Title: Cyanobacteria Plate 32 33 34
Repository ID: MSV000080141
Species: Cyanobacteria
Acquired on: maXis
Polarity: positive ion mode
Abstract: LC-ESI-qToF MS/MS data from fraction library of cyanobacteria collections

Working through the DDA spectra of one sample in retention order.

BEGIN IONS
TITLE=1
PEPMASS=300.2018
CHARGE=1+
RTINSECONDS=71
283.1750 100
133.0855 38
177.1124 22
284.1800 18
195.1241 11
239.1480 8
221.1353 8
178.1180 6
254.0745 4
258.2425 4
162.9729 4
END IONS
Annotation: Hexaethylene glycol, OCCOCCOCCOCCOCCOCCO; C12H26O7, [M+NH4]+. No standard was run. Class: Organooxygen compounds.
Structure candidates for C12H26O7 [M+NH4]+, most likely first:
Hexaethylene glycol, OCCOCCOCCOCCOCCOCCO, p=94%
something else, p=6%
Peaks:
133.0855 C6H13O3+ (*CCOCCOCCO)
195.1241 C11H17NO2+•
239.1480 C10H23O6+ (*OCCOCCOCCOCCOCCO)
283.1750 C12H27O7+ (NH3 lost)

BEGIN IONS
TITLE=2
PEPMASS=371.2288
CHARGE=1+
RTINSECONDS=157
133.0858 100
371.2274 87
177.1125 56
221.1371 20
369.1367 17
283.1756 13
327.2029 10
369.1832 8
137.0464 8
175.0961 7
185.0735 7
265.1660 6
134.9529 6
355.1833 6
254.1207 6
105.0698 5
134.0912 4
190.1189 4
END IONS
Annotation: The ion is C16H35O9+. Class: Organooxygen compounds.
Peaks:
105.0698 C8H9+
133.0858 C6H13O3+
175.0961 C8H15O4+ (C8H20O5 lost)
177.1125 C8H17O4+ (C8H18O5 lost)
221.1371 C10H21O5+ (C6H14O4 lost)
265.1660 C12H25O6+ (C4H10O3 lost)
283.1756 C12H27O7+ (C4H8O2 lost)
327.2029 C14H31O8+ (C2H4O lost)
371.2274 C16H35O9+ precursor

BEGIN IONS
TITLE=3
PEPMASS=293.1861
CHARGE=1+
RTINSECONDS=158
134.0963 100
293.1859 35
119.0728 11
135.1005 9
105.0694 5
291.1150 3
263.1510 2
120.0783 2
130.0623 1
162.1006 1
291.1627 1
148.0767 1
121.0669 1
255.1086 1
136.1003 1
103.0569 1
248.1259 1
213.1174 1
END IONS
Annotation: C16H25N2O3+; most likely C16H24N2O3 as [M+H]+. No structure assigned. Class: Carboxylic acids and derivatives.
Peaks:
105.0694 C8H9+ (C8H16N2O3 lost)
119.0728 C8H9N+•
134.0963 C9H12N+ (C7H13NO3 lost)
293.1859 C16H25N2O3+ precursor

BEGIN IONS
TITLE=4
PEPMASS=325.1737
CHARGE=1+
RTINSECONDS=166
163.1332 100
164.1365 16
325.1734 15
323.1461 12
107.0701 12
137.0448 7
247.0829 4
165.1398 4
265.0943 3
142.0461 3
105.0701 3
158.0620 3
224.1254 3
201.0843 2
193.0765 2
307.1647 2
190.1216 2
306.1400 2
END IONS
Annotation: C14H26N2NaO5+; most likely C14H26N2O5 as [M+Na]+. No structure assigned. This ion alone may not settle the call.
Peaks:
107.0701 C4H11O3+
137.0448 C4H9O5+ (C10H17N2Na lost)
163.1332 C8H19O3+ (C6H7N2NaO2 lost)
325.1734 C14H26N2NaO5+ precursor

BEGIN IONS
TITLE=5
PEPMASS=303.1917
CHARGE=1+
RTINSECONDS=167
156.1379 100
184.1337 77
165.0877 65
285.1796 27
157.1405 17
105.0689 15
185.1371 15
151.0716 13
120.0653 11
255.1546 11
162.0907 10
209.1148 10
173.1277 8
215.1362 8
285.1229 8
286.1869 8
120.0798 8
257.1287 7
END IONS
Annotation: C14H27N2O5+; most likely C14H26N2O5 as [M+H]+. No structure assigned.
Structure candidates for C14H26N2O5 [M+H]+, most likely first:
CCCC(=O)NC(CC(C)C)C(=O)NC(C(=O)O)C(C)O (in silico), p=8%
CCCC(=O)NC(C(=O)NC(C(=O)O)C(C)O)C(C)CC (in silico), p=6%
something else, p=86%
Peaks:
105.0689 C8H9+ (C6H18N2O5 lost)
120.0653 C4H10NO3+ (C10H17NO2 lost)
120.0798 C8H10N+ (C6H17NO5 lost)
151.0716 C4H11N2O4+ (C10H16O lost)
156.1379 C9H18NO+ (C5H9NO4 lost)
162.0907 C10H12NO+ (C4H15NO4 lost)
165.0877 C5H13N2O4+ (C9H14O lost)
173.1277 C8H17N2O2+ (C6H10O3 lost)
184.1337 C10H18NO2+ (C4H9NO3 lost)
285.1796 C14H25N2O4+ (H2O lost)

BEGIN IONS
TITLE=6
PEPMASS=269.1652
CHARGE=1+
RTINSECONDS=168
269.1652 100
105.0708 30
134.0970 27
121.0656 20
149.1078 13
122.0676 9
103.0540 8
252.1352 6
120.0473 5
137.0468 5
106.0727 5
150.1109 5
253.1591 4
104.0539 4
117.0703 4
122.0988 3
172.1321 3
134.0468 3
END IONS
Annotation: C17H21N2O+; most likely C17H20N2O as [M+H]+. No structure assigned.
Structure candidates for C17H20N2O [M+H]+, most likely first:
1,3-Diphenethylurea, O=C(NCCc1ccccc1)NCCc1ccccc1, p=12%
N-(4-methylphenyl)-2-(2-phenylethylamino)acetamide, Cc1ccc(NC(=O)CNCCc2ccccc2)cc1, p=6%
something else, p=82%
Peaks:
103.0540 C8H7+ (C9H14N2O lost)
105.0708 C8H9+ (C9H12N2O lost)
117.0703 C9H9+ (C8H12N2O lost)
121.0656 C8H9O+ (C9H12N2 lost)
134.0970 C9H12N+ (C8H9NO lost)
149.1078 C9H13N2+ (C8H8O lost)
269.1652 C17H21N2O+ precursor

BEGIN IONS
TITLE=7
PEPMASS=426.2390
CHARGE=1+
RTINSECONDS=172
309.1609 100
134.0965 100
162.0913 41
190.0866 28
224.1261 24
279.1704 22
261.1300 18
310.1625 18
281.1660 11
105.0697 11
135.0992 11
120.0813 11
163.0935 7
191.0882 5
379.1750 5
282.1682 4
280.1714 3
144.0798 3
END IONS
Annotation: C24H32N3O4+; most likely C24H31N3O4 as [M+H]+. No structure assigned. Class: Carboxylic acids and derivatives.
Structure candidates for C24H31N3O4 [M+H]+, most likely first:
CC(C)C(NC(=O)C(Cc1ccccc1)N(C)C(=O)C(N)Cc1ccccc1)C(=O)O (in silico), p=18%
something else, p=82%
Peaks:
105.0697 C8H9+
120.0813 C8H10N+
134.0965 C9H12N+
162.0913 C10H12NO+
190.0866 C11H12NO2+
279.1704 C15H23N2O3+ (C9H9NO lost)
281.1660 C18H21N2O+ (C6H11NO3 lost)
309.1609 C19H21N2O2+ (C5H11NO2 lost)

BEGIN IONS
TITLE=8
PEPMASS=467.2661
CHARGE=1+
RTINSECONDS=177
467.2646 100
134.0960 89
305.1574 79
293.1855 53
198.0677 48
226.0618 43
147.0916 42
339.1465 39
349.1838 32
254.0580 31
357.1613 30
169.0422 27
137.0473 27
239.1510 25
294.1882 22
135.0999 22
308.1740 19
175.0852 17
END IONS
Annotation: The ion is C26H35N4O4+. This ion alone may not settle the call.
Peaks:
134.0960 C9H12N+
137.0473 C7H7NO2+•
147.0916 C9H11N2+
198.0677 C13H10O2+•
226.0618 C12H8N3O2+
239.1510 C11H19N4O2+
293.1855 C16H25N2O3+ (C10H10N2O lost)
308.1740 C19H22N3O+ (C7H13NO3 lost)
357.1613 C23H21N2O2+ (C3H14N2O2 lost)
467.2646 C26H35N4O4+ precursor
